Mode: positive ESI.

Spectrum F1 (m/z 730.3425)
[83.0497, 87.5] = C5H7O+
[135.0804, 59.5]
[189.1272, 15.0] = C13H17O+
[215.1066, 15.3] = C14H15O2+
[233.1171, 9.9] = C14H17O3+
[243.1013, 13.1] = C15H15O3+
[261.1118, 31.1] = C15H17O4+
[279.1225, 100.0] = C15H19O5+
[361.1641, 12.9] = C20H25O6+
[413.1956, 13.0] = C24H29O6+
What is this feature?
C38H52NO13+; most likely C38H48O13 as [M+NH4]+. No structure assigned. Estimated probability 0.98. tR 616 s.

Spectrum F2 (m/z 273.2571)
[95.0860, 47.4] = C7H11+
[107.0859, 25.6] = C8H11+
[109.1014, 39.8] = C8H13+
[121.1013, 27.3] = C9H13+
[123.1170, 30.6] = C9H15+
[135.1169, 26.1] = C10H15+
[149.1324, 54.1] = C11H17+
[163.1481, 72.0] = C12H19+
[177.1638, 30.8] = C13H21+ (loss of C7H12)
[273.2575, 100.0] = C20H33+ (precursor)
Which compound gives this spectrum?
Ion formula C20H33+; adduct and structure open. Estimated probability 1.00. tR 621 s.

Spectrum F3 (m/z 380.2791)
[85.1017, 5.7] = C6H13+
[89.0602, 9.6]
[142.9384, 10.2]
[149.0598, 6.8] = C9H9O2+
[195.1224, 6.5]
[205.1228, 17.8] = C13H17O2+
[233.1174, 8.6]
[251.1277, 100.0] = C14H19O4+
[307.1898, 26.0]
[339.1570, 25.8]
Best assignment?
C22H38NO4+; most likely C22H34O4 as [M+NH4]+. No structure assigned. Estimated probability 0.98. tR 636 s.

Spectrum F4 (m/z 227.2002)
[81.0705, 31.2] = C6H9+
[90.9771, 38.7]
[93.0703, 16.1] = C7H9+
[95.0860, 59.3] = C7H11+
[107.0859, 17.8] = C8H11+
[109.1015, 50.9] = C8H13+
[121.1015, 20.8] = C9H13+
[135.1169, 29.9]
[149.1326, 15.0] = C11H17+ (loss of C3H10O2)
[227.2000, 100.0] = C14H27O2+ (precursor)
Best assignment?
C14H27O2+; most likely C14H26O2 as [M+H]+. No structure assigned. Estimated probability 0.96. tR 596 s.

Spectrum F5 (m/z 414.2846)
[137.0599, 18.9] = C8H9O2+
[147.1167, 23.4] = C11H15+
[165.1274, 61.9] = C11H17O+
[193.1225, 44.1] = C12H17O2+
[221.1169, 57.1] = C13H17O3+
[235.1693, 34.7] = C15H23O2+
[249.1847, 100.0] = C16H25O2+
[267.1952, 88.6] = C16H27O3+
[277.1797, 87.3]
[295.1902, 51.4] = C17H27O4+
What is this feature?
C22H40NO6+; most likely C22H36O6 as [M+NH4]+. No structure assigned. Estimated probability 0.93. tR 607 s.

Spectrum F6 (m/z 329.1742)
[137.0597, 15.2] = C8H9O2+
[159.0804, 13.6] = C11H11O+
[173.0961, 10.2] = C12H13O+
[183.1168, 8.9] = C14H15+
[187.0753, 13.7] = C12H11O2+
[201.1272, 18.6] = C14H17O+
[211.1116, 12.3] = C15H15O+
[214.0986, 16.3] = C14H14O2+•
[229.1221, 100.0] = C15H17O2+
[329.1744, 17.2] = C20H25O4+ (precursor)
Identity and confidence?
Ion formula C20H25O4+; adduct and structure open. Estimated probability 1.00. tR 628 s.

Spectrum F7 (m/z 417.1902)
[155.0702, 60.8] = C8H11O3+
[167.0702, 22.1] = C9H11O3+
[177.0545, 21.6]
[189.0545, 13.9]
[195.0651, 100.0] = C10H11O4+
[207.0651, 46.2] = C11H11O4+
[251.1276, 34.9] = C14H19O4+
[263.1275, 52.1] = C15H19O4+
[305.1019, 6.0] = C16H17O6+
[361.1277, 27.8] = C19H21O7+ (loss of C4H8)
Annotation?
Level 3: related to the [M+H]+ ion of Arzanol, CCc1oc(=O)c(Cc2c(O)c(CC=C(C)C)c(O)c(C(C)=O)c2O)c(O)c1C, with +CH2 (+14.0157 Da). Ion C23H29O7+, neutral C23H28O7. The formula is firmer than the structure. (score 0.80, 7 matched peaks). tR 638 s.

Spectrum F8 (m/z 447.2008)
[155.0702, 100.0] = C8H11O3+
[167.0701, 72.5] = C9H11O3+
[195.0658, 20.9] = C10H11O4+
[213.0755, 95.5] = C10H13O5+
[258.0913, 29.7]
[263.1649, 27.8] = C16H23O3+
[272.1064, 46.0]
[321.0965, 21.0] = C16H17O7+
[326.0362, 29.2]
[354.0307, 87.0]
Best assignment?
C24H31O8+; most likely C24H30O8 as [M+H]+. No structure assigned. Estimated probability 0.92. tR 632 s.

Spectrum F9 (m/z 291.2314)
[85.0653, 100.0] = C5H9O+
[95.0859, 15.2] = C7H11+
[109.1015, 15.7] = C8H13+
[113.0600, 29.1] = C6H9O2+
[147.1168, 28.3] = C11H15+
[199.1479, 24.0]
[249.1846, 43.1] = C16H25O2+ (loss of C3H6)
[255.2107, 39.4] = C19H27+ (loss of 2 H2O)
[273.2209, 40.1] = C19H29O+ (loss of H2O)
[291.2316, 29.6] = C19H31O2+ (precursor)
Annotation?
C19H31O2+; most likely C19H30O2 as [M+H]+. No structure assigned. Estimated probability 0.75. tR 638 s.

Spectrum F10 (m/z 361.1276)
[139.0390, 4.9]
[155.0702, 100.0] = C8H11O3+
[167.0702, 17.5] = C9H11O3+
[177.0547, 19.6] = C10H9O3+
[189.0551, 5.6] = C11H9O3+
[195.0652, 40.6] = C10H11O4+
[207.0651, 5.8] = C11H11O4+
[305.1023, 7.3] = C16H17O6+ (loss of C3H4O)
[361.1279, 12.1] = C19H21O7+ (precursor)
Identity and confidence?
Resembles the [M+H]+ spectrum of Arzanol (CCc1oc(=O)c(Cc2c(O)c(CC=C(C)C)c(O)c(C(C)=O)c2O)c(O)c1C, m/z 403.1751); the precursor differs by -C3H6. Ion C19H21O7+, neutral C19H20O7. Treat the relationship as a lead only. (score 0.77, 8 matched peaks) Possibly an in-source product of F7. tR 634 s.

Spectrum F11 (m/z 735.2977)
[165.0159, 6.8] = C6H6NaO4+
[231.0629, 4.7] = C11H12NaO4+
[256.1062, 5.5]
[257.1143, 13.1] = C14H18NaO3+
[301.1044, 37.8] = C15H18NaO5+
[373.1269, 2.3]
[375.1413, 100.0] = C18H24NaO7+
[399.1407, 9.9]
[401.1567, 16.4] = C20H26NaO7+
[735.2982, 68.0] = C38H48NaO13+ (precursor)
Identity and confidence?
C38H48NaO13+; most likely C38H48O13 as [M+Na]+. No structure assigned. Another ion of the same compound would help confirm this. Estimated probability 0.91. tR 616 s.

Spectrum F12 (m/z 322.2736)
[95.0860, 84.5] = C7H11+
[107.0858, 51.7] = C8H11+
[109.1014, 56.9] = C8H13+
[121.1014, 66.2] = C9H13+
[133.1012, 100.0] = C10H13+
[173.1325, 44.8] = C13H17+
[269.2262, 62.6] = C20H29+ (loss of 2 H2O + NH3)
[287.2365, 51.7] = C20H31O+ (loss of H2O + NH3)
[299.0612, 69.6]
[305.2462, 64.3]
Which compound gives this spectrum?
C20H36NO2+; most likely C20H32O2 as [M+NH4]+. No structure assigned. Estimated probability 1.00. tR 621 s.
Structure candidates, most likely first: rosiptor, C=C1CCC2C(CN)C(C3(C)CCC(O)CC3CO)CCC12C as [M+H]+: 16% | CC1(C)C(=O)CCC2(C)C3CCC4CC3(CCC12)CC4CO as [M+NH4]+: 3% | something else: 81%

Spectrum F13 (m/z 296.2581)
[81.0704, 77.4] = C6H9+
[95.0859, 64.1] = C7H11+
[107.0859, 25.9] = C8H11+
[109.1014, 58.2] = C8H13+
[121.1014, 27.4] = C9H13+
[127.1118, 49.2] = C8H15O+
[135.1169, 41.6] = C10H15+
[261.2209, 31.7] = C18H29O+ (loss of H2O + NH3)
[279.2316, 100.0] = C18H31O2+ (loss of NH3)
[296.2589, 29.4] = C18H34NO2+ (precursor)
Best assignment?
Ion formula C18H34NO2+; adduct and structure open. Estimated probability 1.00. tR 608 s.

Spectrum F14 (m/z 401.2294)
[81.0704, 1.2]
[95.0495, 1.3]
[95.0859, 1.0]
[111.1171, 28.3] = C8H15+
[203.1043, 1.2]
[221.1149, 1.8]
[313.2141, 2.3] = C19H30NaO2+ (loss of C3H4O3)
[341.2086, 50.7] = C20H30NaO3+ (loss of C2H4O2)
[383.2188, 6.2] = C22H32NaO4+ (loss of H2O)
[401.2294, 100.0] = C22H34NaO5+ (precursor)
Identity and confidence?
C22H34NaO5+; most likely C22H34O5 as [M+Na]+. No structure assigned. Class: Prenol lipids. Estimated probability 0.94. tR 604 s.

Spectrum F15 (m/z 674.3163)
[83.0497, 100.0] = C5H7O+
[127.0391, 7.1] = C6H7O3+
[135.0805, 43.5]
[189.1273, 9.2] = C13H17O+
[199.1690, 11.7] = C12H23O2+
[215.1068, 7.5] = C14H15O2+
[243.1014, 5.6] = C15H15O3+
[261.1119, 11.5] = C15H17O4+
[279.1226, 38.4] = C15H19O5+
[413.1949, 7.5]
Best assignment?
C35H48NO12+; most likely C35H44O12 as [M+NH4]+. No structure assigned. Class: Prenol lipids. Estimated probability 0.97. tR 597 s.

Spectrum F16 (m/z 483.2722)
[81.0704, 11.4] = C6H9+
[83.0861, 8.1] = C6H11+
[95.0860, 10.2] = C7H11+
[97.1016, 6.2] = C7H13+
[98.9846, 9.5] = H4O4P+
[121.1014, 7.0] = C9H13+
[135.1169, 5.9] = C10H15+
[155.0103, 12.9] = C3H8O5P+
[311.2578, 100.0] = C19H35O3+
[447.2484, 5.7]
Best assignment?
C22H44O9P+; most likely C22H43O9P as [M+H]+. No structure assigned. Class: Glycerophospholipids. Estimated probability 0.97. tR 593 s.

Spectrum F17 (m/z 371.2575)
[107.0858, 3.6]
[109.1014, 2.7]
[121.1013, 3.0]
[123.1169, 12.9] = C9H15+
[139.0753, 2.7]
[149.1324, 14.9] = C11H17+
[167.0701, 100.0] = C9H11O3+
[205.1949, 5.8] = C15H25+
[249.1481, 4.3] = C15H21O3+
[371.2577, 5.8] = C24H35O3+ (precursor)
Which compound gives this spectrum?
Ion formula C24H35O3+; adduct and structure open. Class: Prenol lipids. Estimated probability 1.00. tR 642 s.

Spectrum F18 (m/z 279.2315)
[81.0705, 96.2] = C6H9+
[93.0703, 50.6] = C7H9+
[95.0860, 100.0] = C7H11+
[107.0858, 58.1] = C8H11+
[109.1014, 59.8] = C8H13+
[121.1012, 46.5] = C9H13+
[135.1170, 48.7] = C10H15+
[159.1167, 43.7]
[189.1273, 55.5]
[279.2323, 86.1] = C18H31O2+ (precursor)
What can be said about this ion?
Ion formula C18H31O2+; adduct and structure open. Estimated probability 1.00. tR 611 s.

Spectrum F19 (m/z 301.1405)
[81.0705, 8.0] = C6H9+
[95.0496, 13.8] = C6H7O+
[109.1015, 12.0] = C8H13+
[111.1171, 100.0] = C8H15+
[133.1012, 7.2] = C10H13+
[143.0855, 9.2] = C11H11+
[149.0960, 14.4] = C10H13O+
[161.0960, 26.9] = C11H13O+
[233.1534, 69.2] = C15H21O2+ (loss of CHNaO2)
[301.1415, 25.2] = C16H22NaO4+ (precursor)
Identity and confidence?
Ion formula C16H22NaO4+; adduct and structure open. Another ion of the same compound would help confirm this. Estimated probability 0.98. tR 626 s.

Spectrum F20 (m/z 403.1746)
[155.0700, 55.8] = C8H11O3+
[163.0387, 7.6]
[167.0700, 20.1] = C9H11O3+
[175.0387, 4.2]
[181.0492, 100.0] = C9H9O4+
[193.0493, 46.1] = C10H9O4+
[237.1118, 31.7] = C13H17O4+
[249.1117, 47.8] = C14H17O4+
[347.1119, 24.8] = C18H19O7+ (loss of C4H8)
What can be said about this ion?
Tentative: Arzanol (C22H26O7, [M+H]+), CCc1oc(=O)c(Cc2c(O)c(CC=C(C)C)c(O)c(C(C)=O)c2O)c(O)c1C, or a close isomer. Compound class: Organic oxygen compounds / Organooxygen compounds. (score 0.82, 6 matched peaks). tR 612 s.

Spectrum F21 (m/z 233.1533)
[95.0496, 99.7] = C6H7O+
[109.1015, 42.3] = C8H13+
[111.1171, 28.9] = C8H15+
[121.0649, 21.5] = C8H9O+
[135.0804, 32.6]
[149.0960, 100.0] = C10H13O+ (loss of C5H8O)
[151.0753, 18.7] = C9H11O2+ (loss of C6H10)
[163.0752, 20.6] = C10H11O2+ (loss of C5H10)
[177.0909, 27.1] = C11H13O2+ (loss of C4H8)
[233.1534, 77.5] = C15H21O2+ (precursor)
Best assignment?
Ion formula C15H21O2+; adduct and structure open. Class: Prenol lipids. Estimated probability 1.00. tR 624 s.

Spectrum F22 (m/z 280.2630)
[81.0704, 89.4] = C6H9+
[83.0860, 43.0] = C6H11+
[95.0859, 100.0] = C7H11+
[97.1016, 35.8] = C7H13+
[109.1015, 65.1] = C8H13+
[123.1169, 33.4] = C9H15+
[133.1012, 34.0] = C10H13+
[245.2261, 71.5] = C18H29+ (loss of H2O + NH3)
[263.2366, 67.9] = C18H31O+ (loss of NH3)
[280.2632, 49.9] = C18H34NO+ (precursor)
What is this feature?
Ion formula C18H34NO+; adduct and structure open. Estimated probability 0.99. tR 603 s.

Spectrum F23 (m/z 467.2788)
[107.0857, 2.1] = C8H11+
[133.1013, 1.9] = C10H13+
[295.1319, 2.0]
[351.1951, 21.8] = C23H27O3+
[365.2108, 9.1] = C24H29O3+
[383.2225, 5.5] = C24H31O4+ (loss of C5H8O)
[393.2057, 5.4] = C25H29O4+ (loss of C4H10O)
[411.2165, 19.0] = C25H31O5+ (loss of C4H8)
[421.2734, 2.5] = C28H37O3+ (loss of CH2O2)
[467.2787, 100.0] = C29H39O5+ (precursor)
Best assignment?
Ion formula C29H39O5+; adduct and structure open. Estimated probability 0.90. tR 608 s.

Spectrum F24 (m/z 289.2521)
[95.0860, 34.2] = C7H11+
[109.1015, 37.5] = C8H13+
[119.0857, 25.0] = C9H11+
[163.1480, 48.2] = C12H19+
[175.1483, 26.0] = C13H19+
[189.1635, 21.1] = C14H21+
[193.1586, 29.1] = C13H21O+ (loss of C7H12)
[245.2259, 28.6] = C18H29+ (loss of C2H4O)
[271.2414, 33.0]
[289.2517, 100.0] = C20H33O+ (precursor)
Best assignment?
Ion formula C20H33O+; adduct and structure open. Estimated probability 1.00. tR 600 s.

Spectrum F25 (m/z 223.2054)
[81.0705, 9.0] = C6H9+
[83.0497, 8.9] = C5H7O+
[83.0860, 8.9] = C6H11+
[93.0703, 7.5] = C7H9+
[95.0861, 10.1] = C7H11+
[97.0652, 6.9] = C6H9O+
[111.0807, 16.3] = C7H11O+
[139.1117, 34.0] = C9H15O+ (loss of C6H12)
[153.1274, 21.4] = C10H17O+ (loss of C5H10)
[223.2055, 100.0] = C15H27O+ (precursor)
What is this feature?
C15H27O+; most likely C15H26O as [M+H]+. No structure assigned. Estimated probability 0.98. tR 638 s.

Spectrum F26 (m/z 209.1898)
[81.0704, 4.4] = C6H9+
[83.0861, 4.0] = C6H11+
[93.0703, 7.3] = C7H9+
[95.0860, 5.9] = C7H11+
[97.0652, 10.4] = C6H9O+
[107.0859, 5.3] = C8H11+
[111.0807, 42.3] = C7H11O+ (loss of C7H14)
[121.1013, 2.6] = C9H13+ (loss of C5H12O)
[153.1273, 3.9] = C10H17O+ (loss of C4H8)
[209.1899, 100.0] = C14H25O+ (precursor)
Annotation?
Ion formula C14H25O+; adduct and structure open. Estimated probability 1.00. tR 636 s.

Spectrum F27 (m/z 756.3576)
[83.0497, 100.0] = C5H7O+
[135.0804, 42.0]
[189.1275, 4.7] = C13H17O+
[215.1067, 6.0] = C14H15O2+
[243.1012, 5.4] = C15H15O3+
[261.1117, 10.8] = C15H17O4+
[279.1224, 23.9] = C15H19O5+
[361.1633, 4.9]
[395.1851, 5.8] = C24H27O5+
[413.1961, 10.6] = C24H29O6+
Identity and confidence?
C40H54NO13+; most likely C40H50O13 as [M+NH4]+. No structure assigned. Class: Prenol lipids. Estimated probability 0.99. tR 625 s.
Structure candidates for C40H50O13 [M+NH4]+, most likely first: CC=C(C)C(=O)OC(C1=C(C)C(=O)OC1OC1OC(=O)C(C)=C1C(OC(=O)C(C)=CC)C1(C)C(C)CCC2OC21C=O)C1(C)C(C)CCC2OC21C=O: 17% | something else: 83%

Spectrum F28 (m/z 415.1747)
[95.0862, 9.3] = C7H11+
[119.0858, 32.5] = C9H11+
[155.0708, 11.0] = C8H11O3+
[167.0705, 15.4] = C9H11O3+
[231.1018, 10.6] = C14H15O3+
[243.1016, 22.6] = C15H15O3+
[249.1122, 54.3] = C14H17O4+
[261.1120, 100.0] = C15H17O4+
[357.1475, 14.3]
[415.1776, 20.3] = C23H27O7+ (precursor)
What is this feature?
Ion formula C23H27O7+; adduct and structure open. Estimated probability 1.00. tR 617 s.

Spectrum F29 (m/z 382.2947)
[95.0860, 73.7] = C7H11+
[105.0700, 27.4] = C8H9+
[113.0963, 34.0] = C7H13O+
[149.1324, 30.0] = C11H17+
[163.1480, 40.1] = C12H19+
[175.1478, 28.6] = C13H19+
[187.1479, 46.9] = C14H19+
[215.1792, 41.5]
[269.2262, 100.0] = C20H29+
[287.2368, 79.7] = C20H31O+ (loss of C2H9NO3)
Which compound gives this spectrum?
C22H40NO4+; most likely C22H36O4 as [M+NH4]+. No structure assigned. Estimated probability 0.98. tR 630 s.

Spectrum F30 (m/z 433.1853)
[155.0703, 17.0] = C8H11O3+
[167.0702, 19.5] = C9H11O3+
[189.0549, 3.6]
[201.0549, 4.9] = C12H9O3+
[231.1016, 20.2] = C14H15O3+
[243.1014, 22.8] = C15H15O3+
[249.1119, 89.5] = C14H17O4+
[261.1119, 100.0] = C15H17O4+
[279.1223, 4.5] = C15H19O5+
[415.1736, 4.5]
What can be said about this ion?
C23H29O8+; most likely C23H28O8 as [M+H]+. No structure assigned. Estimated probability 0.93. tR 643 s.
Structure candidates for C23H28O8 [M+H]+, most likely first: CCc1oc(=O)c(Cc2c(O)c3c(c(C(=O)C(C)CC)c2O)OCC(O)C3)c(O)c1C: 12% | C=C(C)C(O)Cc1c(O)c(Cc2c(O)c(C)c(CC)oc2=O)c(O)c(C(=O)CC)c1O (in silico): 8% | something else: 80%

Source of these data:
Source given for the study: environmental samples
MS platform: Q Exactive
Preparation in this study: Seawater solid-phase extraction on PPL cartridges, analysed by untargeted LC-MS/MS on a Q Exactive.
Extract: PPL solid-phase extraction
Material: coastal sea water DOM
Title: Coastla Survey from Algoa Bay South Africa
